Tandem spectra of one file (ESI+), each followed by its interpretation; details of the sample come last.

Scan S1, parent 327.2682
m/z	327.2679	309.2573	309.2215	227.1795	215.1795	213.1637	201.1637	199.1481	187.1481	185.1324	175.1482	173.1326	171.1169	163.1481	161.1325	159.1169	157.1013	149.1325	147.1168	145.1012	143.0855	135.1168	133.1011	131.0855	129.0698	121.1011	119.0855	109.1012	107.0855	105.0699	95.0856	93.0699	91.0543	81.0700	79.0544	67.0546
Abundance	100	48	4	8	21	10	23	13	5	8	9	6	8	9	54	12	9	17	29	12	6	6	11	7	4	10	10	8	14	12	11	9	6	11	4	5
ion	C23H35O+ (precursor)	C23H33+	-	C17H23+	C16H23+	C16H21+	C15H21+	C15H19+	C14H19+	C14H17+	C13H19+	C13H17+	C13H15+	C12H19+	C12H17+	-	C12H13+	C11H17+	-	-	C11H11+	-	-	-	C10H9+	-	C9H11+	C8H13+	C8H11+	C8H9+	C7H11+	C7H9+	C7H7+	C6H9+	C6H7+	C5H7+
Best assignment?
Ion formula C23H35O+; adduct and structure open. Likely class: Steroids and steroid derivatives. Confidence 1.00. Retention time: 5.3 min.

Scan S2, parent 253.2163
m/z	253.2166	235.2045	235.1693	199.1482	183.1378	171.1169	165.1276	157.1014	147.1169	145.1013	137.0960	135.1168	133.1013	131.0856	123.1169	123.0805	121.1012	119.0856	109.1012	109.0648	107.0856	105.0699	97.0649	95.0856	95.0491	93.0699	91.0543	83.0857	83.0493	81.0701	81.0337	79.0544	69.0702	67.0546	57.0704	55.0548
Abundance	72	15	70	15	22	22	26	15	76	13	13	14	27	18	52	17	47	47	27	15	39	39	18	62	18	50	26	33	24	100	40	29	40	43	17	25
ion	C16H29O2+ (precursor)	-	-	-	C11H19O2+	-	C11H17O+	-	-	-	C9H13O+	-	-	-	C9H15+	C8H11O+	-	C9H11+	C8H13+	C7H9O+	C8H11+	C8H9+	C6H9O+	C7H11+	C6H7O+	C7H9+	C7H7+	C6H11+	C5H7O+	C6H9+	C5H5O+	C6H7+	C5H9+	C5H7+	C4H9+	C4H7+
Best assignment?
Ion formula C16H29O2+; adduct and structure open. Confidence 0.98. Retention time: 5.2 min.
Ranked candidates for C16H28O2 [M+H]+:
6% pentyl undec-10-ynoate, C#CCCCCCCCCC(=O)OCCCCC
94% not listed

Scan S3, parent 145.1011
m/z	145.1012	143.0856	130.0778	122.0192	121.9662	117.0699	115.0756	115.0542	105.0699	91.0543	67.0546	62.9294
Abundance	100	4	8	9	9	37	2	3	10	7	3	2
ion	-	-	C10H10+•	-	-	C9H9+	-	C9H7+	C8H9+	C7H7+	C5H7+	-
Which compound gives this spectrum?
Ion formula C11H13+; adduct and structure open. Confidence 1.00. Retention time: 5.3 min.
Ranked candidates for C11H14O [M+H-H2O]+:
4% 4-methyl-1,2,3,4-tetrahydronaphthalen-1-ol, CC1CCC(O)c2ccccc21
4% 1-methyl-3,4-dihydro-2H-naphthalen-1-ol, CC1(O)CCCc2ccccc21
3% 2,2-dimethyl-1,3-dihydroinden-1-ol, CC1(C)Cc2ccccc2C1O
89% not listed

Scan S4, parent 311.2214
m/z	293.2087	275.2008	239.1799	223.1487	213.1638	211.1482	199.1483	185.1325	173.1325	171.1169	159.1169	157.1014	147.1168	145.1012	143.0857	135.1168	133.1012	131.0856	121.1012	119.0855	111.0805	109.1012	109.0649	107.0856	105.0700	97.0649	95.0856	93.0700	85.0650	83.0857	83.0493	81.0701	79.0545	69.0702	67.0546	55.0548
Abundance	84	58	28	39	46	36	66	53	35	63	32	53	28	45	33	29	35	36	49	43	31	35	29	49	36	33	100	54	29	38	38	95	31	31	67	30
ion	-	C18H27O2+	C18H23+	C17H19+	C16H21+	C16H19+	C15H19+	-	-	C13H15+	-	C12H13+	-	-	C11H11+	-	-	-	-	C9H11+	C7H11O+	C8H13+	C7H9O+	C8H11+	C8H9+	C6H9O+	C7H11+	C7H9+	C5H9O+	C6H11+	C5H7O+	C6H9+	C6H7+	C5H9+	C5H7+	C4H7+
Identity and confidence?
Ion formula C18H31O4+; adduct and structure open. Confidence 0.99. Retention time: 5.2 min.

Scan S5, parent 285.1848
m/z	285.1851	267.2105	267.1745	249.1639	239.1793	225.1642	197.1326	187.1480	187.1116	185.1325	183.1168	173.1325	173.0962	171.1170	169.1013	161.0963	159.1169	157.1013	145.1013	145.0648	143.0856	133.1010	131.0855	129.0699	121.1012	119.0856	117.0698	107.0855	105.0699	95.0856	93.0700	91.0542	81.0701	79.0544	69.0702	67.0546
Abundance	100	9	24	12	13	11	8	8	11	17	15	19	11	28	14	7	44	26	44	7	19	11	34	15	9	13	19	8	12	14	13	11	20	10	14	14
ion	C19H25O2+ (precursor)	-	C19H23O+	C19H21+	C18H23+	C17H21+	C15H17+	C14H19+	C13H15O+	C14H17+	C14H15+	C13H17+	C12H13O+	C13H15+	C13H13+	C11H13O+	-	C12H13+	-	C10H9O+	C11H11+	-	-	C10H9+	-	C9H11+	C9H9+	C8H11+	C8H9+	C7H11+	C7H9+	C7H7+	C6H9+	C6H7+	C5H9+	C5H7+
Annotation?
Ion formula C19H25O2+; adduct and structure open. Confidence 1.00. Retention time: 5.2 min.

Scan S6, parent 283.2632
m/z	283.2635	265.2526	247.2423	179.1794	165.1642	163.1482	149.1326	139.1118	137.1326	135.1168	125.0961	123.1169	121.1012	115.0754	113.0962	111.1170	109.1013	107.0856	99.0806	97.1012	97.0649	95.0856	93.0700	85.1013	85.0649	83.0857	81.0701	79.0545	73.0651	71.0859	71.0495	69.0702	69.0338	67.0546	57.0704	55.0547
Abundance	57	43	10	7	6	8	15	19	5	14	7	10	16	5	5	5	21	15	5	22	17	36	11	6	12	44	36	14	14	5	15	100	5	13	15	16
ion	C18H35O2+ (precursor)	C18H33O+	C18H31+	C13H23+	C12H21+	-	C11H17+	C9H15O+	C10H17+	-	C8H13O+	C9H15+	-	C6H11O2+	C7H13O+	C8H15+	C8H13+	C8H11+	C6H11O+	C7H13+	C6H9O+	C7H11+	C7H9+	C6H13+	C5H9O+	C6H11+	C6H9+	C6H7+	C4H9O+	C5H11+	C4H7O+	C5H9+	C4H5O+	C5H7+	C4H9+	C4H7+
Annotation?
C18H35O2+; most likely C18H34O2 as [M+H]+. No structure assigned. Confidence 0.80. Retention time: 5.2 min.

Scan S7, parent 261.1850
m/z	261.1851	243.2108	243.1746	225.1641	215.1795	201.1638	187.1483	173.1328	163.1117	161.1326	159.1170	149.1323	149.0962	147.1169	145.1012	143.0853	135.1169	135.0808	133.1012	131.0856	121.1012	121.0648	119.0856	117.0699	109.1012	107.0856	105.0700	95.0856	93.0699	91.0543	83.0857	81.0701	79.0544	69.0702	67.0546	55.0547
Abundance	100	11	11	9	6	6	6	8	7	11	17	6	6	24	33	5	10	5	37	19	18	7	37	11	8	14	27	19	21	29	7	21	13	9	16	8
ion	C17H25O2+ (precursor)	-	C17H23O+	C17H21+	C16H23+	C15H21+	C14H19+	C13H17+	C11H15O+	C12H17+	-	C11H17+	C10H13O+	-	-	C11H11+	-	C9H11O+	-	-	-	C8H9O+	C9H11+	C9H9+	C8H13+	C8H11+	C8H9+	C7H11+	C7H9+	C7H7+	C6H11+	C6H9+	C6H7+	C5H9+	C5H7+	C4H7+
What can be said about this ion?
Ion formula C17H25O2+; adduct and structure open. Confidence 0.99. Retention time: 5.2 min.

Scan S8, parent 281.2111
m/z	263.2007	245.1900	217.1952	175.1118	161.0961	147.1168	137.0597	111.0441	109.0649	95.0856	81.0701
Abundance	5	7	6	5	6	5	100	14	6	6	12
ion	C17H27O2+	C17H25O+	C16H25+	-	-	-	C8H9O2+	C6H7O2+	C7H9O+	C7H11+	C6H9+
Which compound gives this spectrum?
Ion formula C17H29O3+; adduct and structure open. Confidence 0.99. Retention time: 5.2 min.

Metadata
Source given for the study: environmental samples
MS platform: Q Exactive
This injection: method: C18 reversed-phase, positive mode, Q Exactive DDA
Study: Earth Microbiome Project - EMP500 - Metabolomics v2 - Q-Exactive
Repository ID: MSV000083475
